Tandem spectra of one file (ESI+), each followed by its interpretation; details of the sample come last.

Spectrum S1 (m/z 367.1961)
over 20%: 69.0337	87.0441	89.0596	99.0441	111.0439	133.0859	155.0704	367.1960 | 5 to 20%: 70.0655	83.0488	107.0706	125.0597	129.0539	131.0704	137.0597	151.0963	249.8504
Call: Ion C16H31O9+, likely [M+H]+ of C16H30O9; structure open. Confidence 0.75. Elutes at 2.2 min.
Structure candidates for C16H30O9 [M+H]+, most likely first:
OCCOCCOCCOC=COC=COCCOCCOCCO: 0.40
OCCOCCOCCOC1COC2C(OCCOCCO)COC12 (in silico): 0.06
not listed: 0.54

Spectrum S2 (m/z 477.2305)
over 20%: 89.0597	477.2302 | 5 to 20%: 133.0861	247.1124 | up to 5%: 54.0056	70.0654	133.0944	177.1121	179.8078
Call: Ion C20H38NaO11+, likely [M+Na]+ of C20H38O11; structure open. This ion alone may not settle the call. Confidence 0.90. Elutes at 2.6 min.

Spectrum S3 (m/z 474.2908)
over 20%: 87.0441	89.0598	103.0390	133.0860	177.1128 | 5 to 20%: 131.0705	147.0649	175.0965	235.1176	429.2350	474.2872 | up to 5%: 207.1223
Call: Main product ions: 133.0860 C6H13O3+, 103.0390 C4H7O3+, 89.0598 C4H9O2+, 87.0441 C4H7O2+. Ion C20H44NO11+, likely [M+NH4]+ of C20H40O11; structure open. Confidence 0.97. Elutes at 2.7 min.
Structure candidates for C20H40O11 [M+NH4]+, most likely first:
CCOC(=O)COCCOCCOCCOCCOCCOCCOCCOCCO (in silico): 0.19
not listed: 0.81

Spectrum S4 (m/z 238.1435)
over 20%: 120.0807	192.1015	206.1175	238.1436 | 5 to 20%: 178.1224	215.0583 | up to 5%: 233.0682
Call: Fragments: 206.1175 C12H16NO2+, 192.1015 C11H14NO2+, 178.1224 C11H16NO+, 120.0807 C8H10N+. The ion is C13H20NO3+. Confidence 0.99. Elutes at 2.9 min.

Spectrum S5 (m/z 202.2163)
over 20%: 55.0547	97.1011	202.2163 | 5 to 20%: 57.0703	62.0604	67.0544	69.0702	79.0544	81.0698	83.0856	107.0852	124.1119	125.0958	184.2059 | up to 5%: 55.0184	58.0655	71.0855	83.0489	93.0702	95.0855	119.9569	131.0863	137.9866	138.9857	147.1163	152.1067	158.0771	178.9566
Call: Ion C12H28NO+, likely [M+H]+ of C12H27NO; structure open. Confidence 0.88. Elutes at 4.3 min.

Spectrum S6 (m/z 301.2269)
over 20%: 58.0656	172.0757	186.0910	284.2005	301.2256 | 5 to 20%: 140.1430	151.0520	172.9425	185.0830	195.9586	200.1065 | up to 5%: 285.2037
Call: Peaks explained: 284.2005 C19H26NO+, 186.0910 C12H12NO+, 172.0757 C11H10NO+, 58.0656 C3H8N+. The ion is C19H29N2O+. Confidence 0.99. Elutes at 4.6 min.

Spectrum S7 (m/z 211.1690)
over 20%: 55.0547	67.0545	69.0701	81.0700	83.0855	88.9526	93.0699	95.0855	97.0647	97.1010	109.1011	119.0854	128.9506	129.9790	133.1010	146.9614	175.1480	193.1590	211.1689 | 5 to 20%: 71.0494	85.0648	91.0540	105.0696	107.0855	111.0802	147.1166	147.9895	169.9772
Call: The ion is C13H23O2+. Confidence 1.00. Elutes at 4.7 min.

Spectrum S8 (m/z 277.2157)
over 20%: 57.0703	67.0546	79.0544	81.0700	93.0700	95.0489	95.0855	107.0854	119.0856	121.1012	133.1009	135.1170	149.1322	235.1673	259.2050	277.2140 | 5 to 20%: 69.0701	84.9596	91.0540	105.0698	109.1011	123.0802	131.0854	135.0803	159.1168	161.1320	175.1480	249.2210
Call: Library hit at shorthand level: FA 18:3;O | C18H30O3 | [M+H-H2O]+. Elutes at 5.4 min.

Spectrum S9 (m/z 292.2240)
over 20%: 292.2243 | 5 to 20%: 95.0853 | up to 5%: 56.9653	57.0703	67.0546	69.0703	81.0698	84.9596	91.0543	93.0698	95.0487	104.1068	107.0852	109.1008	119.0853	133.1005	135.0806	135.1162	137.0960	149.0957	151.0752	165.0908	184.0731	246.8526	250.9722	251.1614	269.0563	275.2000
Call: The ion is C16H31NNaO2+. This ion alone may not settle the call. Confidence 0.97. Elutes at 5.8 min.

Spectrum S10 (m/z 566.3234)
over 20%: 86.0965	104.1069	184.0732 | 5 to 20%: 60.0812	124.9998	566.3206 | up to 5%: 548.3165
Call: Main product ions: 184.0732 C5H15NO4P+, 104.1069 C5H14NO+. Ion formula probably C30H49NO7P+. Confidence 0.51. Elutes at 5.9 min.

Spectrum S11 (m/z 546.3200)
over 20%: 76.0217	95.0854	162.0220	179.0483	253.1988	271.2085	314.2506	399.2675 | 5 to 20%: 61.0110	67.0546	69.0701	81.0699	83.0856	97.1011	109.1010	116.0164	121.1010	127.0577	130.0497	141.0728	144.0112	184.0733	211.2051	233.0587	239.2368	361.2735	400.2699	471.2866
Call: Peaks explained: 399.2675 C21H39N2O3S+, 76.0217 C2H6NS+. Ion C26H48N3O7S+, likely [M+H]+ of C26H47N3O7S; structure open. Confidence 0.92. Elutes at 5.9 min.

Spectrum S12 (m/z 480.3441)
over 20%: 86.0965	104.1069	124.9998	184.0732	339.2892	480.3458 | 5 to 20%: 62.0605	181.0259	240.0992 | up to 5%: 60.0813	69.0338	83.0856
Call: Ion C24H51NO6P+, likely [M+H]+ of C24H50NO6P; structure open. Confidence 0.94. Elutes at 6.4 min.

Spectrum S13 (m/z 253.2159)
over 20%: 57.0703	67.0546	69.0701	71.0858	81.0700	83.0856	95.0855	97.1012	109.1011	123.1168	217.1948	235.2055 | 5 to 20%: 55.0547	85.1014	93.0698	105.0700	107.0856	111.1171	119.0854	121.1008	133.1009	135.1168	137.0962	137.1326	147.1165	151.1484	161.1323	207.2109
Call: Fragments: 109.1011 C8H13+, 95.0855 C7H11+, 81.0700 C6H9+. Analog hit: FA 18:2;O | [M+H-H2O]+ | delta -26.0157 | -C2H2. That gives C16H29O2+. The formula is firmer than the structure. Elutes at 6.8 min.

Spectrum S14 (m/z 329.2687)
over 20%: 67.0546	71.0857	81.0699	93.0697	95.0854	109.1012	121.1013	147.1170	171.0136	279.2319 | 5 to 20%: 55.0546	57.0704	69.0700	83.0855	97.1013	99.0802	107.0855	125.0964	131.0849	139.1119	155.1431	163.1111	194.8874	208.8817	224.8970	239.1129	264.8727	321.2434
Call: Assigned ions: 279.2319 C18H31O2+, 95.0854 C7H11+, 81.0699 C6H9+, 67.0546 C5H7+. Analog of 8-hydroxy-8-(3-octyloxiran-2-yl)octanoic acid (CCCCCCCCC1OC1C(O)CCCCCCC(=O)O); mass difference +14.0157, +CH2. That gives C19H36O4 ([M+H]+). Treat the relationship as a lead only. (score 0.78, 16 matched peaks). Elutes at 6.8 min.

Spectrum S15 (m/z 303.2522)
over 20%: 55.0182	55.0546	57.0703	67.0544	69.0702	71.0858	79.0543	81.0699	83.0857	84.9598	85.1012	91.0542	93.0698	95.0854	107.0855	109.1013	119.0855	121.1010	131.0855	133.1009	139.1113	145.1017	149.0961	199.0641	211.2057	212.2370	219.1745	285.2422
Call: Assigned ions: 95.0854 C7H11+, 69.0702 C5H9+. Ion C17H35O4+, likely [M+H]+ of C17H34O4; structure open. Confidence 0.95. Elutes at 6.9 min.

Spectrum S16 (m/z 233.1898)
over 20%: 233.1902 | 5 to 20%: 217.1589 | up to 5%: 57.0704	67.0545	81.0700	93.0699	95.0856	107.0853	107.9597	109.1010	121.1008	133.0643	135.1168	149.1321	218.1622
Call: The ion is C16H25O+. Confidence 1.00. Elutes at 7.0 min.

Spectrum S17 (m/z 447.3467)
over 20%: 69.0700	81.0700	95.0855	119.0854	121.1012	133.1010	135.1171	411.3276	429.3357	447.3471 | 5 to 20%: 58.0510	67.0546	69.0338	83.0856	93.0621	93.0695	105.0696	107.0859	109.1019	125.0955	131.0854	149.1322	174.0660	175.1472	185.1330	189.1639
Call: Assigned ions: 133.1010 C10H13+, 121.1012 C9H13+, 119.0854 C9H11+, 95.0855 C7H11+, 81.0700 C6H9+, 69.0700 C5H9+. The ion is C28H47O4+. Confidence 0.97. Elutes at 7.1 min.

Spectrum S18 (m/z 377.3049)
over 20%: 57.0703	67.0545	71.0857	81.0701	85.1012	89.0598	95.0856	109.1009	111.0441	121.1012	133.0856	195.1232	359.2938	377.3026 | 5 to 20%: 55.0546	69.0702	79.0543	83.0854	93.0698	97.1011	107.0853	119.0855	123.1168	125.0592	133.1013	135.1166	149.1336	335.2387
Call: The ion is C24H41O3+. Confidence 0.99. Elutes at 7.6 min.

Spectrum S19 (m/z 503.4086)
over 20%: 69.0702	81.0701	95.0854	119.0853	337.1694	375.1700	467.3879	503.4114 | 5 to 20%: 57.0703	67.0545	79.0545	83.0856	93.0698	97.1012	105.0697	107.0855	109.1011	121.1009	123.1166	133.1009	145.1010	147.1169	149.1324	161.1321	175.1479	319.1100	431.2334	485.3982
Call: Ion formula probably C32H55O4+. Confidence 0.69. Elutes at 7.9 min.

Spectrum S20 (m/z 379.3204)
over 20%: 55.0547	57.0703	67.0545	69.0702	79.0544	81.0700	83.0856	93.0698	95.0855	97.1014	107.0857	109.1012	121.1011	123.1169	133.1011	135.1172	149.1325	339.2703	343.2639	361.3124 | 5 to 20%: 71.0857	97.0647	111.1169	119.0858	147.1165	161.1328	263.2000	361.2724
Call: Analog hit: MG 16:1 | [M+H-H2O]+ | delta +68.0626 | +C5H8. Ion formula C24H43O3+. The link is tentative. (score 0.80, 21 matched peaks). Elutes at 8.3 min.

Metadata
Source: Mus musculus
Instrument: Q Exactive
Extract: methanol-water (4:1)
Treatment: control (no sleep deprivation)
Method: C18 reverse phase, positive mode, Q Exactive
Health: healthy
Material: serum
Strain: C57BL/6N
Data set: ONR Primary - plasma
Repository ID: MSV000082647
